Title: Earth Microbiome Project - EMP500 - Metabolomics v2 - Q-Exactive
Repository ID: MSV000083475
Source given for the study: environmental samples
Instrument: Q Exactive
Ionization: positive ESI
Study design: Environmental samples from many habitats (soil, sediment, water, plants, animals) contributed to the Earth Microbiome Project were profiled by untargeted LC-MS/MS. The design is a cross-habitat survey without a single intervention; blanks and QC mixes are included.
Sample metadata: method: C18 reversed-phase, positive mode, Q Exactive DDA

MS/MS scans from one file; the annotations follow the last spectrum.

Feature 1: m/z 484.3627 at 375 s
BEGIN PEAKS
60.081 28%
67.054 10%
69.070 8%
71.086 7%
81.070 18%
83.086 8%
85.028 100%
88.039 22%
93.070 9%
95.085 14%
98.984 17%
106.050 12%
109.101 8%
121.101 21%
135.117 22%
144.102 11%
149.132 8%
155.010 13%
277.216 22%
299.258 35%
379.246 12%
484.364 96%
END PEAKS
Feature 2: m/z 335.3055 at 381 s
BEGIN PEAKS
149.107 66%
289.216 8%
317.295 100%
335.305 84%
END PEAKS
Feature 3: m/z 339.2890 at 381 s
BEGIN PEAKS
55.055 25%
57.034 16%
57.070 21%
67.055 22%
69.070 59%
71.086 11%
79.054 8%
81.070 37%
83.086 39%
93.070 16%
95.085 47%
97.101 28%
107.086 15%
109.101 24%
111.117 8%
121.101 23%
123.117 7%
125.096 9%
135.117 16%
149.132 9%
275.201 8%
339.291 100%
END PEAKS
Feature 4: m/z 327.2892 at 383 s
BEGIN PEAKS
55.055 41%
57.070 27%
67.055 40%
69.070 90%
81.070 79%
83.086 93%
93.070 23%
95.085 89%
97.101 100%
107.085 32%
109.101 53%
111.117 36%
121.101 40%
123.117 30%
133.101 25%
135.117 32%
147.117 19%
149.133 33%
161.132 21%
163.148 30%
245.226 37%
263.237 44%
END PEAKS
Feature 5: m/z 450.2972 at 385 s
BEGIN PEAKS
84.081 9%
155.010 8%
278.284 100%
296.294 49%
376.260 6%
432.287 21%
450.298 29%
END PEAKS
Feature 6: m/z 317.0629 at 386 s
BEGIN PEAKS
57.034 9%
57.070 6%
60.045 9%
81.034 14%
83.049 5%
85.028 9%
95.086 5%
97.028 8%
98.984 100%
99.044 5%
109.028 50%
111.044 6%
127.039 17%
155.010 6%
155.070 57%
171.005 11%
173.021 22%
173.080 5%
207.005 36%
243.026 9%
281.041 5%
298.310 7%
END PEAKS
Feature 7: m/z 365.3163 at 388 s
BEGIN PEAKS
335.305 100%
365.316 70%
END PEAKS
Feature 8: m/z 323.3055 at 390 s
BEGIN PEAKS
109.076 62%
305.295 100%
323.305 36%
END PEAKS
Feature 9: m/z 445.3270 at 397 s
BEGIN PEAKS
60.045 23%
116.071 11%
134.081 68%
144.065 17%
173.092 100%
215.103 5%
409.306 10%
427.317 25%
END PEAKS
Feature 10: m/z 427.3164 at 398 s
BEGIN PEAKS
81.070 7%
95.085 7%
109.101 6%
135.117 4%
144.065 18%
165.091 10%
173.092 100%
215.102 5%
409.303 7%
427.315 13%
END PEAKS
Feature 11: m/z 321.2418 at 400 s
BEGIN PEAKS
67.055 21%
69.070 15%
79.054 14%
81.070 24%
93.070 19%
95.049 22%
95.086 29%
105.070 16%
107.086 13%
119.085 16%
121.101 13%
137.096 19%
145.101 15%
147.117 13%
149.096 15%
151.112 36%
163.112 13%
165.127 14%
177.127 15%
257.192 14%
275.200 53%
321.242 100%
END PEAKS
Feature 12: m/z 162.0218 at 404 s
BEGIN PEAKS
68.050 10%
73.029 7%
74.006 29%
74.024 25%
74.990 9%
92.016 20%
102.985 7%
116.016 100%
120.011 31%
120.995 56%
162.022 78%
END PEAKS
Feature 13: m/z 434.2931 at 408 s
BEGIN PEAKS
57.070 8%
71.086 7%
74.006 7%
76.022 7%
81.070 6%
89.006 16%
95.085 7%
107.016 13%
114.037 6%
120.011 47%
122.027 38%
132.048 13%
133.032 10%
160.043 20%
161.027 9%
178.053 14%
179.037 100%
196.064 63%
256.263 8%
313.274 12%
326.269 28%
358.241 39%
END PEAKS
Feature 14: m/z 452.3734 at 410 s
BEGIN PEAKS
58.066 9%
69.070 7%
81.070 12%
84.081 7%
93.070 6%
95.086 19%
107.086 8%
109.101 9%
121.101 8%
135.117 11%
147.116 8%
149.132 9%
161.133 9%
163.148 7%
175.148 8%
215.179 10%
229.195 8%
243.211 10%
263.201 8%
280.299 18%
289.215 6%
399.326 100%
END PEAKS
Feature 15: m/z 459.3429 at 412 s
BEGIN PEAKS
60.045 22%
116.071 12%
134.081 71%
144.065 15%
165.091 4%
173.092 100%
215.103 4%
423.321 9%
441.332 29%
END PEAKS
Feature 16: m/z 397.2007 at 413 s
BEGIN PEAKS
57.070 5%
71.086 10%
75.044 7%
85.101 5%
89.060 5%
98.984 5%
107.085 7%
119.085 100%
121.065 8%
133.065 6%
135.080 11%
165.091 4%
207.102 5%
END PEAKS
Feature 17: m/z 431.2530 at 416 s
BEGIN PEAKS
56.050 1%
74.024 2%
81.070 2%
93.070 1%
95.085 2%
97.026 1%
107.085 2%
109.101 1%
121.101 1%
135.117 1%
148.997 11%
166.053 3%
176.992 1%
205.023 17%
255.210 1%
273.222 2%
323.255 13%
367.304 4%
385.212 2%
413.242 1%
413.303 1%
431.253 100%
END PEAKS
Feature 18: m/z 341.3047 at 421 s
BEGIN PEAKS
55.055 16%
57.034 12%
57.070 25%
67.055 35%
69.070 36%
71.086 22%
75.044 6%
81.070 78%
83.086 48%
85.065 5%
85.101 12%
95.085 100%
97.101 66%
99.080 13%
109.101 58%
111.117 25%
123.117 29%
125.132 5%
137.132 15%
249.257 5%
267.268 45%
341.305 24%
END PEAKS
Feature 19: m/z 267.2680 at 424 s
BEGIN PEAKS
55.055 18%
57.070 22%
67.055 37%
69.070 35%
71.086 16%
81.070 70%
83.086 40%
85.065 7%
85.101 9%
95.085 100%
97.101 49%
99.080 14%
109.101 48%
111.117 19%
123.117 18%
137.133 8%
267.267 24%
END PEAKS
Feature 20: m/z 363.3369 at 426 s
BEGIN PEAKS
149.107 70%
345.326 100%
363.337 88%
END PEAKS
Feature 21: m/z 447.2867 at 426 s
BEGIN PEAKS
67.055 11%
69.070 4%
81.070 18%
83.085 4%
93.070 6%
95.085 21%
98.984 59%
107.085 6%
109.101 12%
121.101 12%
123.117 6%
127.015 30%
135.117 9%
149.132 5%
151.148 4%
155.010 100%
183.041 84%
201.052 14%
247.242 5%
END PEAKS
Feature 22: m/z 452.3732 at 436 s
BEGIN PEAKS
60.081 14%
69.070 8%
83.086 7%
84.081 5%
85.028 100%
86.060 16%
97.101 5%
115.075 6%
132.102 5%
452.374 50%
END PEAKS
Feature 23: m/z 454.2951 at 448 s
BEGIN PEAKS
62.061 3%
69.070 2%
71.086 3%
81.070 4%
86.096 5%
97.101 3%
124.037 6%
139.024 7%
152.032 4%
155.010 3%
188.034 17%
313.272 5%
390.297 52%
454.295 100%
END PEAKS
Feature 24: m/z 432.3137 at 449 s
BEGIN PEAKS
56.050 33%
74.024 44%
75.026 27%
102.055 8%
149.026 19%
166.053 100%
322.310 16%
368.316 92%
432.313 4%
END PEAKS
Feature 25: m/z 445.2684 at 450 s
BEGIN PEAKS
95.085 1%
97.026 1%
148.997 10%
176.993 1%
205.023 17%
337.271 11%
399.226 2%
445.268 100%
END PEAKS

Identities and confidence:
1 (484.3627): CAR 20:2;O2, C27H49NO6, [M+H]+; acylcarnitine by its class-specific fragments.
Peak formulas, by exact mass: m/z 60.081 C3H10N+ | m/z 67.054 C5H7+ | m/z 69.070 C5H9+ | m/z 71.086 C5H11+ | m/z 81.070 C6H9+ | m/z 83.086 C6H11+ | m/z 85.028 C4H5O2+ | m/z 88.039 C3H6NO2+ | m/z 93.070 C7H9+ | m/z 95.085 C7H11+ | m/z 106.050 C3H8NO3+ | m/z 109.101 C8H13+ | m/z 135.117 C10H15+ | m/z 144.102 C7H14NO2+ | m/z 149.132 C11H17+ | m/z 277.216 C18H29O2+ | m/z 299.258 C18H35O3+ | m/z 484.364 precursor
2 (335.3055): Ion formula C21H39N2O+; adduct and structure open. Estimated probability 0.99.
Peak formulas, by exact mass: m/z 149.107 C9H13N2+ | m/z 317.295 C21H37N2+ loss of H2O | m/z 335.305 precursor
3 (339.2890): [M+H-H2O]+ of MG 18:1, C21H40O4; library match, given at the level the spectrum supports.
Peak formulas, by exact mass: m/z 55.055 C4H7+ | m/z 57.034 C3H5O+ | m/z 57.070 C4H9+ | m/z 67.055 C5H7+ | m/z 69.070 C5H9+ | m/z 71.086 C5H11+ | m/z 79.054 C6H7+ | m/z 81.070 C6H9+ | m/z 83.086 C6H11+ | m/z 93.070 C7H9+ | m/z 95.085 C7H11+ | m/z 97.101 C7H13+ | m/z 107.086 C8H11+ | m/z 109.101 C8H13+ | m/z 111.117 C8H15+ | m/z 123.117 C9H15+ | m/z 125.096 C8H13O+ | m/z 135.117 C10H15+ | m/z 149.132 C11H17+ | m/z 339.291 precursor
4 (327.2892): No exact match. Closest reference: FA 18:2 ethyl ester ([M+H]+ 309.2788), shifted by +18.0106 (+H2O). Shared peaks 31, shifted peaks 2. Ion formula C20H39O3+. Suggests water added: a hydrated form, or a less dehydrated ion of the same compound. Treat the relationship as a lead only.
Peak formulas, by exact mass: m/z 81.070 C6H9+ | m/z 83.086 C6H11+ | m/z 93.070 C7H9+ | m/z 95.085 C7H11+ | m/z 97.101 C7H13+ | m/z 107.085 C8H11+ | m/z 109.101 C8H13+ | m/z 111.117 C8H15+ | m/z 123.117 C9H15+ | m/z 133.101 C10H13+ | m/z 135.117 C10H15+ | m/z 147.117 C11H15+ | m/z 149.133 C11H17+ | m/z 161.132 C12H17+ | m/z 163.148 C12H19+ | m/z 245.226 C18H29+ loss of C2H10O3 | m/z 263.237 C18H31O+ loss of C2H8O2
5 (450.2972): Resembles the [M+H]+ spectrum of LPE O-16:1 (m/z 438.2979); the precursor differs by +C. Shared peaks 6, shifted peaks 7. So [M+H]+ of C22H44NO6P.
Peak formulas, by exact mass: m/z 84.081 C5H10N+ | m/z 155.010 C3H8O5P+ | m/z 278.284 C19H36N+ | m/z 296.294 C19H38NO+ | m/z 376.260 C19H39NO4P+ loss of C3H6O2 | m/z 432.287 C22H43NO5P+ loss of H2O | m/z 450.298 precursor
6 (317.0629): Ion formula C9H18O10P+; adduct and structure open. Estimated probability 1.00.
Peak formulas, by exact mass: m/z 57.034 C3H5O+ | m/z 57.070 C4H9+ | m/z 81.034 C5H5O+ | m/z 83.049 C5H7O+ | m/z 85.028 C4H5O2+ | m/z 95.086 C7H11+ | m/z 97.028 C5H5O2+ | m/z 98.984 H4O4P+ | m/z 99.044 C5H7O2+ | m/z 109.028 C6H5O2+ | m/z 111.044 C6H7O2+ | m/z 127.039 C6H7O3+ | m/z 155.010 C3H8O5P+ | m/z 155.070 C8H11O3+ | m/z 171.005 C3H8O6P+ | m/z 173.021 C3H10O6P+ | m/z 173.080 C8H13O4+ | m/z 207.005 C6H8O6P+ | m/z 243.026 C6H12O8P+ loss of C3H6O2 | m/z 281.041 C9H14O8P+ loss of 2 H2O
7 (365.3163): Ion formula C22H41N2O2+; adduct and structure open. Estimated probability 0.96.
Peak formulas, by exact mass: m/z 335.305 C21H39N2O+ loss of CH2O | m/z 365.316 precursor
8 (323.3055): Ion formula C20H39N2O+; adduct and structure open.
Peak formulas, by exact mass: m/z 109.076 C6H9N2+ | m/z 305.295 C20H37N2+ loss of H2O | m/z 323.305 precursor
9 (445.3270): Likely formula C23H44N2O6 ([M+H]+, ion C23H45N2O6+). Class: Carboxylic acids and derivatives. Estimated probability 1.00.
Peak formulas, by exact mass: m/z 60.045 C2H6NO+ | m/z 116.071 C5H10NO2+ | m/z 134.081 C5H12NO3+ | m/z 144.065 C6H10NO3+ | m/z 173.092 C7H13N2O3+ | m/z 215.103 C9H15N2O4+ | m/z 409.306 C23H41N2O4+ loss of 2 H2O | m/z 427.317 C23H43N2O5+ loss of H2O
10 (427.3164): Ion formula probably C23H43N2O5+. Estimated probability 0.79.
Peak formulas, by exact mass: m/z 81.070 C6H9+ | m/z 95.085 C7H11+ | m/z 109.101 C8H13+ | m/z 135.117 C10H15+ | m/z 144.065 C6H10NO3+ | m/z 165.091 C10H13O2+ | m/z 173.092 C7H13N2O3+ | m/z 215.102 C9H15N2O4+ | m/z 427.315 precursor
11 (321.2418): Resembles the [M+H-H2O]+ spectrum of FA 18:3;O2 (m/z 293.2111); the precursor differs by +C2H4. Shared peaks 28, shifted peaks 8. Ion formula C20H33O3+. Most simply C2H4 more (chain two carbons longer, or two methyls), position undetermined. Treat the relationship as a lead only.
Peak formulas, by exact mass: m/z 67.055 C5H7+ | m/z 69.070 C5H9+ | m/z 79.054 C6H7+ | m/z 81.070 C6H9+ | m/z 93.070 C7H9+ | m/z 95.049 C6H7O+ | m/z 95.086 C7H11+ | m/z 105.070 C8H9+ | m/z 107.086 C8H11+ | m/z 119.085 C9H11+ | m/z 137.096 C9H13O+ | m/z 145.101 C11H13+ | m/z 147.117 C11H15+ | m/z 149.096 C10H13O+ | m/z 151.112 C10H15O+ | m/z 163.112 C11H15O+ | m/z 165.127 C11H17O+ | m/z 177.127 C12H17O+ | m/z 275.200 C18H27O2+ loss of C2H6O | m/z 321.242 precursor
12 (162.0218): Ion formula C5H8NO3S+; adduct and structure open. Class: Carboxylic acids and derivatives. Estimated probability 1.00.
Peak formulas, by exact mass: m/z 68.050 C4H6N+ loss of CH2O3S | m/z 73.029 C3H5O2+ loss of C2H3NOS | m/z 74.006 C2H4NS+ loss of C3H4O3 | m/z 74.024 C2H4NO2+ loss of C3H4OS | m/z 74.990 C2H3OS+ loss of C3H5NO2 | m/z 92.016 C2H6NOS+ loss of C3H2O2 | m/z 102.985 C3H3O2S+ loss of C2H5NO | m/z 116.016 C4H6NOS+ loss of CH2O2 | m/z 120.011 C3H6NO2S+ loss of C2H2O | m/z 120.995 C3H5O3S+ loss of C2H3N | m/z 162.022 precursor
13 (434.2931): Ion formula C22H44NO5S+; adduct and structure open. Class: Carboxylic acids and derivatives.
Peak formulas, by exact mass: m/z 57.070 C4H9+ | m/z 71.086 C5H11+ | m/z 74.006 C2H4NS+ | m/z 76.022 C2H6NS+ | m/z 81.070 C6H9+ | m/z 89.006 C3H5OS+ | m/z 95.085 C7H11+ | m/z 107.016 C3H7O2S+ | m/z 114.037 C5H8NS+ | m/z 120.011 C3H6NO2S+ | m/z 122.027 C3H8NO2S+ | m/z 132.048 C5H10NOS+ | m/z 133.032 C5H9O2S+ | m/z 160.043 C6H10NO2S+ | m/z 161.027 C6H9O3S+ | m/z 178.053 C6H12NO3S+ | m/z 179.037 C6H11O4S+ | m/z 196.064 C6H14NO4S+ | m/z 256.263 C16H34NO+ | m/z 313.274 C19H37O3+ | m/z 326.269 C19H36NO3+ | m/z 358.241 C19H36NO3S+ loss of C3H8O2
14 (452.3734): Ion formula C27H50NO4+; adduct and structure open. Class: Steroids and steroid derivatives.
Peak formulas, by exact mass: m/z 69.070 C5H9+ | m/z 81.070 C6H9+ | m/z 93.070 C7H9+ | m/z 95.086 C7H11+ | m/z 107.086 C8H11+ | m/z 109.101 C8H13+ | m/z 135.117 C10H15+ | m/z 147.116 C11H15+ | m/z 149.132 C11H17+ | m/z 161.133 C12H17+ | m/z 163.148 C12H19+ | m/z 175.148 C13H19+ | m/z 215.179 C16H23+ | m/z 229.195 C17H25+ | m/z 243.211 C18H27+ | m/z 263.201 C17H27O2+ | m/z 280.299 C19H38N+ | m/z 399.326 C27H43O2+ loss of 2 H2O + NH3
15 (459.3429): Level 4: C24H46N2O6 | [M+H]+.
Peak formulas, by exact mass: m/z 60.045 C2H6NO+ | m/z 116.071 C5H10NO2+ | m/z 134.081 C5H12NO3+ | m/z 144.065 C6H10NO3+ | m/z 165.091 C10H13O2+ | m/z 173.092 C7H13N2O3+ | m/z 215.103 C9H15N2O4+ | m/z 423.321 C24H43N2O4+ loss of 2 H2O | m/z 441.332 C24H45N2O5+ loss of H2O
16 (397.2007): Ion formula probably C24H29O5+. Estimated probability 0.80.
Peak formulas, by exact mass: m/z 57.070 C4H9+ | m/z 71.086 C5H11+ | m/z 75.044 C3H7O2+ | m/z 85.101 C6H13+ | m/z 107.085 C8H11+ | m/z 119.085 C9H11+ | m/z 121.065 C8H9O+ | m/z 133.065 C9H9O+ | m/z 135.080 C9H11O+ | m/z 165.091 C10H13O2+ | m/z 207.102 C12H15O3+
17 (431.2530): Likely formula C20H41O6P ([M+Na]+, ion C20H41NaO6P+).
Peak formulas, by exact mass: m/z 81.070 C6H9+ | m/z 93.070 C7H9+ | m/z 95.085 C7H11+ | m/z 97.026 C3H6NaO2+ | m/z 107.085 C8H11+ | m/z 109.101 C8H13+ | m/z 135.117 C10H15+ | m/z 148.997 C2H7NaO4P+ | m/z 176.992 C3H7NaO5P+ | m/z 205.023 C5H11NaO5P+ | m/z 273.222 C19H29O+ | m/z 323.255 C18H36NaO3+ | m/z 413.242 C20H39NaO5P+ loss of H2O | m/z 431.253 precursor
18 (341.3047): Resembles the [M+H-H2O]+ spectrum of MG 16:1 (m/z 311.2581); the precursor differs by +C2H6. (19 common, 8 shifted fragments) That gives C21H41O3+. The scaffold is a hypothesis.
Peak formulas, by exact mass: m/z 55.055 C4H7+ | m/z 57.034 C3H5O+ | m/z 57.070 C4H9+ | m/z 67.055 C5H7+ | m/z 69.070 C5H9+ | m/z 71.086 C5H11+ | m/z 81.070 C6H9+ | m/z 83.086 C6H11+ | m/z 85.065 C5H9O+ | m/z 85.101 C6H13+ | m/z 95.085 C7H11+ | m/z 97.101 C7H13+ | m/z 99.080 C6H11O+ | m/z 109.101 C8H13+ | m/z 111.117 C8H15+ | m/z 123.117 C9H15+ | m/z 125.132 C9H17+ | m/z 137.132 C10H17+ | m/z 249.257 C18H33+ loss of C3H8O3 | m/z 267.268 C18H35O+ loss of C3H6O2 | m/z 341.305 precursor
19 (267.2680): Ion formula C18H35O+; adduct and structure open. Class: Fatty Acyls. Estimated probability 1.00. Co-elutes with 18, which gives this ion as a fragment: possibly formed in the source.
Peak formulas, by exact mass: m/z 55.055 C4H7+ | m/z 57.070 C4H9+ | m/z 67.055 C5H7+ | m/z 69.070 C5H9+ | m/z 71.086 C5H11+ | m/z 81.070 C6H9+ | m/z 83.086 C6H11+ | m/z 85.065 C5H9O+ | m/z 85.101 C6H13+ | m/z 95.085 C7H11+ | m/z 97.101 C7H13+ | m/z 99.080 C6H11O+ | m/z 109.101 C8H13+ | m/z 111.117 C8H15+ | m/z 123.117 C9H15+ | m/z 137.133 C10H17+ | m/z 267.267 precursor
20 (363.3369): Likely formula C23H42N2O ([M+H]+, ion C23H43N2O+).
Peak formulas, by exact mass: m/z 149.107 C9H13N2+ | m/z 345.326 C23H41N2+ loss of H2O | m/z 363.337 precursor
21 (447.2867): Ion formula C28H40NaO3+; adduct and structure open. This ion alone may not settle the call.
Peak formulas, by exact mass: m/z 67.055 C5H7+ | m/z 69.070 C5H9+ | m/z 81.070 C6H9+ | m/z 83.085 C6H11+ | m/z 93.070 C7H9+ | m/z 95.085 C7H11+ | m/z 107.085 C8H11+ | m/z 109.101 C8H13+ | m/z 123.117 C9H15+ | m/z 127.015 C7H4NaO+ | m/z 135.117 C10H15+ | m/z 149.132 C11H17+ | m/z 151.148 C11H19+ | m/z 183.041 C10H8NaO2+ | m/z 201.052 C10H10NaO3+ | m/z 247.242 C18H31+
22 (452.3732): Ion formula C27H50NO4+; adduct and structure open. Estimated probability 1.00.
Peak formulas, by exact mass: m/z 60.081 C3H10N+ | m/z 69.070 C5H9+ | m/z 83.086 C6H11+ | m/z 84.081 C5H10N+ | m/z 85.028 C4H5O2+ | m/z 86.060 C4H8NO+ | m/z 97.101 C7H13+ | m/z 115.075 C6H11O2+ | m/z 132.102 C6H14NO2+ | m/z 452.374 precursor
23 (454.2951): Likely formula C23H45NO4S ([M+Na]+, ion C23H45NNaO4S+). This ion alone may not settle the call.
Peak formulas, by exact mass: m/z 62.061 C2H8NO+ | m/z 69.070 C5H9+ | m/z 71.086 C5H11+ | m/z 81.070 C6H9+ | m/z 86.096 C5H12N+ | m/z 97.101 C7H13+ | m/z 124.037 C4H7NNaO2+ | m/z 152.032 C5H7NNaO3+ | m/z 390.297 C22H41NNaO3+ loss of CH4OS | m/z 454.295 precursor
24 (432.3137): Likely formula C23H45NO4S ([M+H]+, ion C23H46NO4S+). Estimated probability 0.99.
Peak formulas, by exact mass: m/z 56.050 C3H6N+ | m/z 74.024 C2H4NO2+ | m/z 75.026 C3H7S+ | m/z 102.055 C4H8NO2+ | m/z 149.026 C5H9O3S+ | m/z 166.053 C5H12NO3S+ | m/z 322.310 C21H40NO+ | m/z 368.316 C22H42NO3+ loss of CH4OS | m/z 432.313 precursor
Chance of each structure for C23H45NO4S [M+H]+: 4-methylsulfinyl-2-(octadecanoylamino)butanoic acid, CCCCCCCCCCCCCCCCCC(=O)NC(CCS(C)=O)C(=O)O (in silico), p=0.17 | other, p=0.83
25 (445.2684): Likely formula C21H43O6P ([M+Na]+, ion C21H43NaO6P+).
Peak formulas, by exact mass: m/z 95.085 C7H11+ | m/z 97.026 C3H6NaO2+ | m/z 148.997 C2H7NaO4P+ | m/z 176.993 C3H7NaO5P+ | m/z 205.023 C5H11NaO5P+ | m/z 337.271 C19H38NaO3+ | m/z 399.226 C19H37NaO5P+ loss of C2H6O | m/z 445.268 precursor
Chance of each structure for C21H43O6P [M+Na]+: CCCCCCCCCCCCCCCC1OCC(COP(=O)(O)OCC)O1 (in silico), p=0.11 | CCCCCCCCCCCCCCCC1OCC(COP(=O)(OC)OC)O1, p=0.09 | CCCCCCCCCCCCCCC=COCC(O)COP(=O)(O)OCC (in silico), p=0.04 | other, p=0.76
